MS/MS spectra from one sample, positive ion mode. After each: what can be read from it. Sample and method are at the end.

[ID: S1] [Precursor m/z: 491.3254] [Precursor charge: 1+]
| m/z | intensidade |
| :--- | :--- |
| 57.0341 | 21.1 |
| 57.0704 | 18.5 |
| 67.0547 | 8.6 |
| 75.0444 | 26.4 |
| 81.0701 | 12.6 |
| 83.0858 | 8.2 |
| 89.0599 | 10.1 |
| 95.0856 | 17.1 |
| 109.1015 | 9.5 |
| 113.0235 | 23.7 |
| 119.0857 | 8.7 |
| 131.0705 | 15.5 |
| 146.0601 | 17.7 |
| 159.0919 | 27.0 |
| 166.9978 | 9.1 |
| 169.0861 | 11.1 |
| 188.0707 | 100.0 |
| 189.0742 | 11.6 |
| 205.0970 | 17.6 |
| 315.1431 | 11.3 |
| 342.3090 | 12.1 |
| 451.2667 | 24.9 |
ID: [M+H]+ of FA 20:4 amide of tryptophan, C31H42N2O3; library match, given at the level the spectrum supports. Retention time: 4.9 min.
Peak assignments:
  m/z 57.0341 C3H5O+
  m/z 57.0704 C4H9+
  m/z 67.0547 C5H7+
  m/z 75.0444 C3H7O2+
  m/z 81.0701 C6H9+
  m/z 83.0858 C6H11+
  m/z 95.0856 C7H11+
  m/z 109.1015 C8H13+
  m/z 113.0235 C5H5O3+
  m/z 119.0857 C9H11+
  m/z 131.0705 C6H11O3+
  m/z 146.0601 C9H8NO+
  m/z 159.0919 C10H11N2+
  m/z 169.0861 C9H13O3+
  m/z 188.0707 C11H10NO2+
  m/z 205.0970 C11H13N2O2+

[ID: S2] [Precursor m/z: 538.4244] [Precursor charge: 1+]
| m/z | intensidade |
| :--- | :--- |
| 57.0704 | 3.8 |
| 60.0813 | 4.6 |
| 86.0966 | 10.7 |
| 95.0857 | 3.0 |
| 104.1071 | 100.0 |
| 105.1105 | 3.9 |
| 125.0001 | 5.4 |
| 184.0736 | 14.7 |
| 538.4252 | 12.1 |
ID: The ion is C28H61NO6P+. Likely class: Glycerophospholipids. Retention time: 5.2 min.
Peak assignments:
  m/z 60.0813 C3H10N+
  m/z 86.0966 C5H12N+
  m/z 104.1071 C5H14NO+
  m/z 125.0001 C2H6O4P+
  m/z 184.0736 C5H15NO4P+
  m/z 538.4252 C28H61NO6P+ precursor

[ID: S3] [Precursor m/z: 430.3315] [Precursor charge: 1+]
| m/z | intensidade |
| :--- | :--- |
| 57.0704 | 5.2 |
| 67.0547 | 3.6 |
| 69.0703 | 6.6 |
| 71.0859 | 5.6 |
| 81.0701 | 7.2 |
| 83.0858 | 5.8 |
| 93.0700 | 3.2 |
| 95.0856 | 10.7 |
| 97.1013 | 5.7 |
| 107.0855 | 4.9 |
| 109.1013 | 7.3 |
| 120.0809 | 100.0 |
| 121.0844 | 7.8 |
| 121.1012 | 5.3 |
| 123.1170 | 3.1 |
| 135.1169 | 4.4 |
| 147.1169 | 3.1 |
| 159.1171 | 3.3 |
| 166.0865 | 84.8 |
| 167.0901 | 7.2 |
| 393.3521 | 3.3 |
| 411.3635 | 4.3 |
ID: Likely formula C27H43NO3 ([M+H]+, ion C27H44NO3+). Likely class: Carboxylic acids and derivatives. Retention time: 5.3 min.
Peak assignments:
  m/z 57.0704 C4H9+
  m/z 69.0703 C5H9+
  m/z 71.0859 C5H11+
  m/z 81.0701 C6H9+
  m/z 83.0858 C6H11+
  m/z 95.0856 C7H11+
  m/z 97.1013 C7H13+
  m/z 107.0855 C8H11+
  m/z 109.1013 C8H13+
  m/z 120.0809 C8H10N+
  m/z 121.1012 C9H13+
  m/z 135.1169 C10H15+
  m/z 166.0865 C9H12NO2+

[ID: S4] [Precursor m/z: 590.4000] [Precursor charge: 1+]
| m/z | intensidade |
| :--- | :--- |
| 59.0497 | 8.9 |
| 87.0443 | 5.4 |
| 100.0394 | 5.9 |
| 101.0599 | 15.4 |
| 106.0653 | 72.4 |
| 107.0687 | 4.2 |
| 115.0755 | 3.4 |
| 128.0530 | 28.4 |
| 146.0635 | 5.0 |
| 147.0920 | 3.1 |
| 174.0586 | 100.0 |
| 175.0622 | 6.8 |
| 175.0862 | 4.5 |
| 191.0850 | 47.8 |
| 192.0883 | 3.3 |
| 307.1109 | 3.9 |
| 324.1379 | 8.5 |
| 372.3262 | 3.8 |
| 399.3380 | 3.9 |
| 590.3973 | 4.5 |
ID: Likely formula C33H55N3O4S ([M+H]+, ion C33H56N3O4S+). Retention time: 5.4 min.
Possible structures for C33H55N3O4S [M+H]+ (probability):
  CCCCCCCCCCCCCCCCCC(=O)NC(C(=O)NCC1NC(C(=O)O)C(C)(C)S1)c1ccccc1 (in silico), p=22%
  not listed, p=78%
Peak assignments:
  m/z 59.0497 C3H7O+
  m/z 87.0443 C4H7O2+
  m/z 100.0394 C4H6NO2+
  m/z 101.0599 C5H9O2+
  m/z 106.0653 C7H8N+
  m/z 128.0530 C6H10NS+
  m/z 146.0635 C6H12NOS+
  m/z 174.0586 C7H12NO2S+
  m/z 175.0862 C10H11N2O+
  m/z 590.3973 C33H56N3O4S+ precursor

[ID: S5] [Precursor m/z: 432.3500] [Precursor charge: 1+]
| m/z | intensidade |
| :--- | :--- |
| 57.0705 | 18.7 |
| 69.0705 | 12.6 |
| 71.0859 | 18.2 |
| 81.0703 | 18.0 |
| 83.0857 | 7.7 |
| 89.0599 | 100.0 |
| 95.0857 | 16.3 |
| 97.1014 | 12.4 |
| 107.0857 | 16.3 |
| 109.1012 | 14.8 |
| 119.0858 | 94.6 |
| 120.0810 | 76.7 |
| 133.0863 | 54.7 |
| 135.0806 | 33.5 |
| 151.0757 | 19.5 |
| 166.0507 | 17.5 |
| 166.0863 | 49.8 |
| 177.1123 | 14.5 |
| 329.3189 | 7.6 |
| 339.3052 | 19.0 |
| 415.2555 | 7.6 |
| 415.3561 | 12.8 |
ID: Tentative composition C27H46NO3+. Retention time: 5.5 min.
Peak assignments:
  m/z 57.0705 C4H9+
  m/z 69.0705 C5H9+
  m/z 71.0859 C5H11+
  m/z 81.0703 C6H9+
  m/z 83.0857 C6H11+
  m/z 95.0857 C7H11+
  m/z 97.1014 C7H13+
  m/z 107.0857 C8H11+
  m/z 109.1012 C8H13+
  m/z 119.0858 C9H11+
  m/z 120.0810 C8H10N+
  m/z 135.0806 C9H11O+
  m/z 151.0757 C9H11O2+
  m/z 166.0507 C8H8NO3+
  m/z 166.0863 C9H12NO2+
  m/z 329.3189 C24H41+
  m/z 339.3052 C25H39+

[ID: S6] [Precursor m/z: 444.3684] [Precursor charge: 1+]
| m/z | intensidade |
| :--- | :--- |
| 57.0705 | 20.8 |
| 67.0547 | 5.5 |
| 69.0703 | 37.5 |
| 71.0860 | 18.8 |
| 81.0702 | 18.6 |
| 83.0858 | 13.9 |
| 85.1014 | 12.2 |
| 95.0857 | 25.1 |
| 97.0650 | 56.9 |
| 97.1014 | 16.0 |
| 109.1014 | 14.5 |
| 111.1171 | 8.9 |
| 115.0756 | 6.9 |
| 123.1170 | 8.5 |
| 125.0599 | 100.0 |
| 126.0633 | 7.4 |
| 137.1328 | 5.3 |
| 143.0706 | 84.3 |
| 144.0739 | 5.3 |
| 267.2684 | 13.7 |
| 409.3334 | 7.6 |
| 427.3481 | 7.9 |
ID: Likely formula C25H46O5 ([M+NH4]+, ion C25H50NO5+). Retention time: 5.6 min.
Peak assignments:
  m/z 57.0705 C4H9+
  m/z 67.0547 C5H7+
  m/z 69.0703 C5H9+
  m/z 71.0860 C5H11+
  m/z 81.0702 C6H9+
  m/z 83.0858 C6H11+
  m/z 85.1014 C6H13+
  m/z 95.0857 C7H11+
  m/z 97.0650 C6H9O+
  m/z 97.1014 C7H13+
  m/z 109.1014 C8H13+
  m/z 111.1171 C8H15+
  m/z 115.0756 C6H11O2+
  m/z 123.1170 C9H15+
  m/z 125.0599 C7H9O2+
  m/z 137.1328 C10H17+
  m/z 143.0706 C7H11O3+
  m/z 267.2684 C18H35O+
  m/z 409.3334 C25H45O4+

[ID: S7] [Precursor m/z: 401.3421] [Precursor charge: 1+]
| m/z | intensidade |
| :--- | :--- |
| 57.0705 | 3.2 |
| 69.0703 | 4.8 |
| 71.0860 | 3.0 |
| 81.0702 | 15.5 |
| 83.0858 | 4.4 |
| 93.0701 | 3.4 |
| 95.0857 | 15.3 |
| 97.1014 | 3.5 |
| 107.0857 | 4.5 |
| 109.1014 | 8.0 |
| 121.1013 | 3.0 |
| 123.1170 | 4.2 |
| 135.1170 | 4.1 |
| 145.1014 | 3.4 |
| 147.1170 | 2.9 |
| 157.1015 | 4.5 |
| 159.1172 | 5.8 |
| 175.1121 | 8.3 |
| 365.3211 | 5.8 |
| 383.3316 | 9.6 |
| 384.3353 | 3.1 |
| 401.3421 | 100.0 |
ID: 7-Oxocholesterol, C27H44O2, [M+H]+, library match (level 2). SMILES CC(C)CCCC(C)C1CCC2C3C(=O)C=C4CC(O)CCC4(C)C3CCC12C. Retention time: 5.6 min.
Peak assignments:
  m/z 57.0705 C4H9+
  m/z 69.0703 C5H9+
  m/z 81.0702 C6H9+
  m/z 83.0858 C6H11+
  m/z 93.0701 C7H9+
  m/z 95.0857 C7H11+
  m/z 107.0857 C8H11+
  m/z 109.1014 C8H13+
  m/z 121.1013 C9H13+
  m/z 123.1170 C9H15+
  m/z 135.1170 C10H15+
  m/z 145.1014 C11H13+
  m/z 147.1170 C11H15+
  m/z 157.1015 C12H13+
  m/z 159.1172 C12H15+
  m/z 175.1121 C12H15O+
  m/z 365.3211 C27H41+
  m/z 383.3316 C27H43O+
  m/z 401.3421 C27H45O2+ precursor

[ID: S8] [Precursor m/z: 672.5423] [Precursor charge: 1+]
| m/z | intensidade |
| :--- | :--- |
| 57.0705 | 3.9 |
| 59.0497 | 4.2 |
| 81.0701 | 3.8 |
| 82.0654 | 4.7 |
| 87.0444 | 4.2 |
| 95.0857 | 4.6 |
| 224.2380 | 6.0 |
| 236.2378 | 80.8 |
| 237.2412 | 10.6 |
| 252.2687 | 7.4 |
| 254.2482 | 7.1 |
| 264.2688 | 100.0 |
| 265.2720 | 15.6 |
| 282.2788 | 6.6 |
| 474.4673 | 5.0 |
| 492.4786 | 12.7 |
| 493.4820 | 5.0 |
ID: [M+H]+ of HexCer 32:1;O2, C38H73NO8 (rule-based lipid annotation). Only the total of carbons and double bonds is known. Retention time: 5.8 min.
Peak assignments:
  m/z 59.0497 C3H7O+
  m/z 82.0654 C5H8N+
  m/z 87.0444 C4H7O2+
  m/z 95.0857 C7H11+
  m/z 224.2380 C15H30N+
  m/z 236.2378 C16H30N+
  m/z 252.2687 C17H34N+
  m/z 254.2482 C16H32NO+
  m/z 264.2688 C18H34N+
  m/z 282.2788 C18H36NO+
  m/z 474.4673 C32H60NO+
  m/z 492.4786 C32H62NO2+

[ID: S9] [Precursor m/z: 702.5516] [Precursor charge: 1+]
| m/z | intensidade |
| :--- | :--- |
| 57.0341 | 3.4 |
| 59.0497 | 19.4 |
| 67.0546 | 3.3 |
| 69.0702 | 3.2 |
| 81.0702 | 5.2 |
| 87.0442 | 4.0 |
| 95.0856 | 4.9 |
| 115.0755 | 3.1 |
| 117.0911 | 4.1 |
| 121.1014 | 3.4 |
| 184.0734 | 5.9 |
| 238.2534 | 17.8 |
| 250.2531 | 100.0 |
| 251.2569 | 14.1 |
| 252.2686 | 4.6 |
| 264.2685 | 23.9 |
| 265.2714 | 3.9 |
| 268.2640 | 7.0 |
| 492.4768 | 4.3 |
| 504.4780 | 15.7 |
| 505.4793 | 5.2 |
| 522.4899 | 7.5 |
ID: Lipid HexCer 33:1;O3 (C39H75NO9, [M+H]+); chains and positions are not fixed. Retention time: 5.9 min.
Peak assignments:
  m/z 59.0497 C3H7O+
  m/z 81.0702 C6H9+
  m/z 87.0442 C4H7O2+
  m/z 95.0856 C7H11+
  m/z 117.0911 C6H13O2+
  m/z 238.2534 C16H32N+
  m/z 250.2531 C17H32N+
  m/z 252.2686 C17H34N+
  m/z 264.2685 C18H34N+
  m/z 268.2640 C17H34NO+
  m/z 492.4768 C32H62NO2+
  m/z 504.4780 C33H62NO2+
  m/z 522.4899 C33H64NO3+

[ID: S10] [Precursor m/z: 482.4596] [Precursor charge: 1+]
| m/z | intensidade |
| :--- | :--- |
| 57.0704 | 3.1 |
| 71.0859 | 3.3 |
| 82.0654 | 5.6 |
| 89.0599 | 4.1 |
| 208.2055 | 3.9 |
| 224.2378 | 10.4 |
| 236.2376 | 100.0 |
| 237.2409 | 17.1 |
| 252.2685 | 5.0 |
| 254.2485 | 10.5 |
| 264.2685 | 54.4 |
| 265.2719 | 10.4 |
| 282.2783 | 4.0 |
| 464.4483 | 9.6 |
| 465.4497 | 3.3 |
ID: Fragments are those of a ceramide. Mass fits Cer 30:1;O2, C30H59NO3, as [M+H]+. Retention time: 6.0 min.
Peak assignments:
  m/z 82.0654 C5H8N+
  m/z 224.2378 C15H30N+
  m/z 236.2376 C16H30N+
  m/z 252.2685 C17H34N+
  m/z 254.2485 C16H32NO+
  m/z 264.2685 C18H34N+
  m/z 464.4483 C30H58NO2+

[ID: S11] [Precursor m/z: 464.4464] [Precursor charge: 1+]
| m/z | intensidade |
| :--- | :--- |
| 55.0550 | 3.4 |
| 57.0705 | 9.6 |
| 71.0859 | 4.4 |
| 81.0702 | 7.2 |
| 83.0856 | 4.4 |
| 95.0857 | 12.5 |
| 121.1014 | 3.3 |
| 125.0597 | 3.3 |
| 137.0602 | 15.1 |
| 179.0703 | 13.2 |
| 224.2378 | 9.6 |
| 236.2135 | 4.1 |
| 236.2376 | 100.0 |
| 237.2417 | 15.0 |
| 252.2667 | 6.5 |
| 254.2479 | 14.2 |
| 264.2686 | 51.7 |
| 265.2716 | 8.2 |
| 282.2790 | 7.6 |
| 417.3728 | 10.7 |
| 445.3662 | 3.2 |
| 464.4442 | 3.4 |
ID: Cer 30:1;O2, C30H59NO3, [M+H-H2O]+; ceramide by its class-specific fragments. Retention time: 6.0 min.
Peak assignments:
  m/z 57.0705 C4H9+
  m/z 71.0859 C5H11+
  m/z 81.0702 C6H9+
  m/z 83.0856 C6H11+
  m/z 95.0857 C7H11+
  m/z 137.0602 C8H9O2+
  m/z 224.2378 C15H30N+
  m/z 236.2376 C16H30N+
  m/z 254.2479 C16H32NO+
  m/z 264.2686 C18H34N+
  m/z 282.2790 C18H36NO+
  m/z 464.4442 C30H58NO2+ precursor

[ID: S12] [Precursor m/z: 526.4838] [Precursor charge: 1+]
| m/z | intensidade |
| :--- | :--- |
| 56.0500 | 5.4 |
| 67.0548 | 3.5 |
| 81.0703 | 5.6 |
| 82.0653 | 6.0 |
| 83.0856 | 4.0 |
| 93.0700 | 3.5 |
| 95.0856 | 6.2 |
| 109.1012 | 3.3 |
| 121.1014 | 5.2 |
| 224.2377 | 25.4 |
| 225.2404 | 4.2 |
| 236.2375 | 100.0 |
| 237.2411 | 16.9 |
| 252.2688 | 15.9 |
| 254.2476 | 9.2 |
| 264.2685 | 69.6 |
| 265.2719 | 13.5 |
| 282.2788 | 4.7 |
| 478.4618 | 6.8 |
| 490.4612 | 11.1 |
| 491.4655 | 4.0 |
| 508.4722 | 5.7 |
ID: The ion is C32H64NO4+. Retention time: 6.2 min.
Peak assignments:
  m/z 56.0500 C3H6N+
  m/z 81.0703 C6H9+
  m/z 82.0653 C5H8N+
  m/z 95.0856 C7H11+
  m/z 121.1014 C9H13+
  m/z 224.2377 C15H30N+
  m/z 236.2375 C16H30N+
  m/z 252.2688 C17H34N+
  m/z 254.2476 C16H32NO+
  m/z 264.2685 C18H34N+
  m/z 282.2788 C18H36NO+
  m/z 478.4618 C31H60NO2+
  m/z 490.4612 C32H60NO2+
  m/z 508.4722 C32H62NO3+

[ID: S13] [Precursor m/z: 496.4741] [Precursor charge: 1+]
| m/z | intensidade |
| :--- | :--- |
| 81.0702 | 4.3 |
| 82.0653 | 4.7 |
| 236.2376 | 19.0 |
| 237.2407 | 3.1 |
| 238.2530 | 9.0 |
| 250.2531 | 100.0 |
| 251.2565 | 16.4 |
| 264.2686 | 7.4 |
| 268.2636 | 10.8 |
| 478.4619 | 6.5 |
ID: Likely formula C31H61NO3 ([M+H]+, ion C31H62NO3+). Retention time: 6.2 min.
Peak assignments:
  m/z 81.0702 C6H9+
  m/z 82.0653 C5H8N+
  m/z 236.2376 C16H30N+
  m/z 238.2530 C16H32N+
  m/z 250.2531 C17H32N+
  m/z 264.2686 C18H34N+
  m/z 268.2636 C17H34NO+
  m/z 478.4619 C31H60NO2+

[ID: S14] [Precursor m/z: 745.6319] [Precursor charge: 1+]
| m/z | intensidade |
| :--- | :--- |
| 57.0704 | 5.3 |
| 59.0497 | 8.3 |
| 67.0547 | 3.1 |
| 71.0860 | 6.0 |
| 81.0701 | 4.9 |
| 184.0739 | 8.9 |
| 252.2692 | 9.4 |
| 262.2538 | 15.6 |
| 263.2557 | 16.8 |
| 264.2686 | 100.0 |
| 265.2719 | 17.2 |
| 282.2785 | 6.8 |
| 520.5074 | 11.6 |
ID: Likely formula C42H81NO8 ([M+NH4]+, ion C42H85N2O8+). Retention time: 6.2 min.
Peak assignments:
  m/z 57.0704 C4H9+
  m/z 59.0497 C3H7O+
  m/z 71.0860 C5H11+
  m/z 81.0701 C6H9+
  m/z 252.2692 C17H34N+
  m/z 262.2538 C18H32N+
  m/z 264.2686 C18H34N+
  m/z 282.2785 C18H36NO+
  m/z 520.5074 C34H66NO2+

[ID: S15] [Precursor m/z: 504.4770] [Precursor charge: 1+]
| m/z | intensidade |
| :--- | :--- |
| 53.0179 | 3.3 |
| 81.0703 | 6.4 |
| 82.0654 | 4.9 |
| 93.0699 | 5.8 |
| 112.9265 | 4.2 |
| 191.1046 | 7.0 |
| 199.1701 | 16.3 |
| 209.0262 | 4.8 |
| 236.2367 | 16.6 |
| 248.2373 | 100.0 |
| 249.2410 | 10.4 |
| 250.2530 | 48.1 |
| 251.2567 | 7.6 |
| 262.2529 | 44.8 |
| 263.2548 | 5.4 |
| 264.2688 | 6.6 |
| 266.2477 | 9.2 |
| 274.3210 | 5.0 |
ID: Likely formula C33H63NO3 ([M+H-H2O]+, ion C33H62NO2+). Retention time: 6.3 min.
Peak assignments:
  m/z 81.0703 C6H9+
  m/z 82.0654 C5H8N+
  m/z 93.0699 C7H9+
  m/z 199.1701 C12H23O2+
  m/z 236.2367 C16H30N+
  m/z 248.2373 C17H30N+
  m/z 250.2530 C17H32N+
  m/z 262.2529 C18H32N+
  m/z 264.2688 C18H34N+
  m/z 266.2477 C17H32NO+

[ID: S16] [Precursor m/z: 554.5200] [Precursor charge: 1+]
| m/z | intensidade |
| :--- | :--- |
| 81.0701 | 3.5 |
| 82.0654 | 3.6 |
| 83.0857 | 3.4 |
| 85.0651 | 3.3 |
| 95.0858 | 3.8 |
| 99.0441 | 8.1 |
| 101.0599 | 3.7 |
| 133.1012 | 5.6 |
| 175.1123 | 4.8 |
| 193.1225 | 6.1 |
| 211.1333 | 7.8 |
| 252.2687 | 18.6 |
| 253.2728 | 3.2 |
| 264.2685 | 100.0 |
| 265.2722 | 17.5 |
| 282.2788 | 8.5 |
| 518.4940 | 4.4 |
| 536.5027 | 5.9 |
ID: No annotation. Retention time: 6.4 min.

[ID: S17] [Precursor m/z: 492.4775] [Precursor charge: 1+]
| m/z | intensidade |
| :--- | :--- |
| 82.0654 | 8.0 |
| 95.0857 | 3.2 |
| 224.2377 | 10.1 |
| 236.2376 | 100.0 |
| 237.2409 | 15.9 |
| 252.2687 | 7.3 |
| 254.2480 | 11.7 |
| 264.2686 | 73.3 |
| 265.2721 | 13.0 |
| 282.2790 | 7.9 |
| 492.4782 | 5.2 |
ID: The ion is C32H62NO2+. Retention time: 6.4 min.
Peak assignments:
  m/z 82.0654 C5H8N+
  m/z 224.2377 C15H30N+
  m/z 236.2376 C16H30N+
  m/z 252.2687 C17H34N+
  m/z 254.2480 C16H32NO+
  m/z 264.2686 C18H34N+
  m/z 282.2790 C18H36NO+
  m/z 492.4782 C32H62NO2+ precursor

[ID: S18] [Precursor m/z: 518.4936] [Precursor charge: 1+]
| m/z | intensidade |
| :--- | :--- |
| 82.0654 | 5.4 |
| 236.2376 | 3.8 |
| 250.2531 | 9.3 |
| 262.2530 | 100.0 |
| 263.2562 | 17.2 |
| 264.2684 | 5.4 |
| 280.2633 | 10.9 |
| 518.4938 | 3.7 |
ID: The ion is C34H64NO2+. Retention time: 6.5 min.
Peak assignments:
  m/z 82.0654 C5H8N+
  m/z 250.2531 C17H32N+
  m/z 262.2530 C18H32N+
  m/z 264.2684 C18H34N+
  m/z 280.2633 C18H34NO+
  m/z 518.4938 C34H64NO2+ precursor

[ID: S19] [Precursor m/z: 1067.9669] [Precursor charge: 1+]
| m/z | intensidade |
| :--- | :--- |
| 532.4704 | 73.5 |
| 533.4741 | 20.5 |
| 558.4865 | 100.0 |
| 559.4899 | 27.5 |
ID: Unknown. Retention time: 6.5 min.

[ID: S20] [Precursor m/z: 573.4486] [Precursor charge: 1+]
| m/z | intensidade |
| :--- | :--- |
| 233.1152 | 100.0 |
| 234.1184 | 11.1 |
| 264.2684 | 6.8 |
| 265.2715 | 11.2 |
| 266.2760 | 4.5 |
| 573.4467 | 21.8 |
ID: Not annotated. Retention time: 6.6 min.

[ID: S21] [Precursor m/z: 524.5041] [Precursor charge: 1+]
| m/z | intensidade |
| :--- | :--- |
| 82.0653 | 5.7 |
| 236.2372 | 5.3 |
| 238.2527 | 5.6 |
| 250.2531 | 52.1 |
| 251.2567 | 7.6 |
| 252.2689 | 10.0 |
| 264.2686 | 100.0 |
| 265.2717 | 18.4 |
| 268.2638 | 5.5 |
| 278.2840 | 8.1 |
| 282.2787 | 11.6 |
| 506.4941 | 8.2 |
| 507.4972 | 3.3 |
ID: Level 3: Cer 33:1;O2 | C33H65NO3 | [M+H]+. Sum composition; the individual chains are not resolved. Retention time: 6.6 min.
Peak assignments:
  m/z 82.0653 C5H8N+
  m/z 236.2372 C16H30N+
  m/z 238.2527 C16H32N+
  m/z 250.2531 C17H32N+
  m/z 252.2689 C17H34N+
  m/z 264.2686 C18H34N+
  m/z 268.2638 C17H34NO+
  m/z 278.2840 C19H36N+
  m/z 282.2787 C18H36NO+
  m/z 506.4941 C33H64NO2+

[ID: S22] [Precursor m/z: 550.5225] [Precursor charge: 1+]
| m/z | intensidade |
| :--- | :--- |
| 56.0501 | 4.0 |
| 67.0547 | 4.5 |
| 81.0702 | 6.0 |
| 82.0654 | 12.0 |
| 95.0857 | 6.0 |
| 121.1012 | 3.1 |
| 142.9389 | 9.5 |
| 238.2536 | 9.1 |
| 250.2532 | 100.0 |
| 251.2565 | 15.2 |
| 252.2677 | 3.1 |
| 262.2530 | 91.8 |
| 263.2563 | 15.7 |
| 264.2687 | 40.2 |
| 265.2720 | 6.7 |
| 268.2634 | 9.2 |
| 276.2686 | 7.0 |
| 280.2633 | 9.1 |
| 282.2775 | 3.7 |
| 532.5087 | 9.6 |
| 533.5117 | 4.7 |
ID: Lipid: Cer 35:2;O2 (C35H67NO3, [M+H]+). Sum composition; the individual chains are not resolved. Retention time: 6.7 min.
Peak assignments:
  m/z 56.0501 C3H6N+
  m/z 67.0547 C5H7+
  m/z 81.0702 C6H9+
  m/z 82.0654 C5H8N+
  m/z 95.0857 C7H11+
  m/z 238.2536 C16H32N+
  m/z 250.2532 C17H32N+
  m/z 262.2530 C18H32N+
  m/z 264.2687 C18H34N+
  m/z 268.2634 C17H34NO+
  m/z 276.2686 C19H34N+
  m/z 280.2633 C18H34NO+
  m/z 532.5087 C35H66NO2+

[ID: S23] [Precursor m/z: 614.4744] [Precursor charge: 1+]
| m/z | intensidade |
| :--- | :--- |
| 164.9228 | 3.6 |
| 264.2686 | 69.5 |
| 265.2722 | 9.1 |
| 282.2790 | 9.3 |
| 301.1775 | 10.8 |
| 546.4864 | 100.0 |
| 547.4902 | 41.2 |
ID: No confident match or formula. Retention time: 6.7 min.

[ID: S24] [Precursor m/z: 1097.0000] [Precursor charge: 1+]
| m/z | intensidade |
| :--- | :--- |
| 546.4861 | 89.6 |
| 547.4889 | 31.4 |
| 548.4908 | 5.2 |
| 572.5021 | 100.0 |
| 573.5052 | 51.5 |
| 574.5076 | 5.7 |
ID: No annotation. Retention time: 6.7 min.

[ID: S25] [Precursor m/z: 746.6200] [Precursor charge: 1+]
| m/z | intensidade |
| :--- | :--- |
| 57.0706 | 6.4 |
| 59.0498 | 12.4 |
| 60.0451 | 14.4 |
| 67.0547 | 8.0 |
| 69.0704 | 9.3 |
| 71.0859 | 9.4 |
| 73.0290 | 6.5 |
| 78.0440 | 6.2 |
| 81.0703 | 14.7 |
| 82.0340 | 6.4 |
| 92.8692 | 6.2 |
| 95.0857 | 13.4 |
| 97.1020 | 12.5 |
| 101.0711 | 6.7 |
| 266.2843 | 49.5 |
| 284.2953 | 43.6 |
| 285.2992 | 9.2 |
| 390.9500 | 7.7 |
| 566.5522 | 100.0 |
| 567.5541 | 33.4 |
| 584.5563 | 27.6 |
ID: Likely formula C42H83NO9 ([M+H]+, ion C42H84NO9+). Retention time: 6.9 min.
Peak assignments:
  m/z 57.0706 C4H9+
  m/z 59.0498 C3H7O+
  m/z 60.0451 C2H6NO+
  m/z 67.0547 C5H7+
  m/z 69.0704 C5H9+
  m/z 71.0859 C5H11+
  m/z 73.0290 C3H5O2+
  m/z 81.0703 C6H9+
  m/z 95.0857 C7H11+
  m/z 97.1020 C7H13+
  m/z 266.2843 C18H36N+
  m/z 284.2953 C18H38NO+
  m/z 566.5522 C36H72NO3+
  m/z 584.5563 C40H72O2+•

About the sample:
Organism or sample type: Homo sapiens
Mass spectrometer: Q Exactive
Method: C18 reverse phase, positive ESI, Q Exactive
Extract: ethanol-water (9:1)
Time: day 1
Material: feces
Accession: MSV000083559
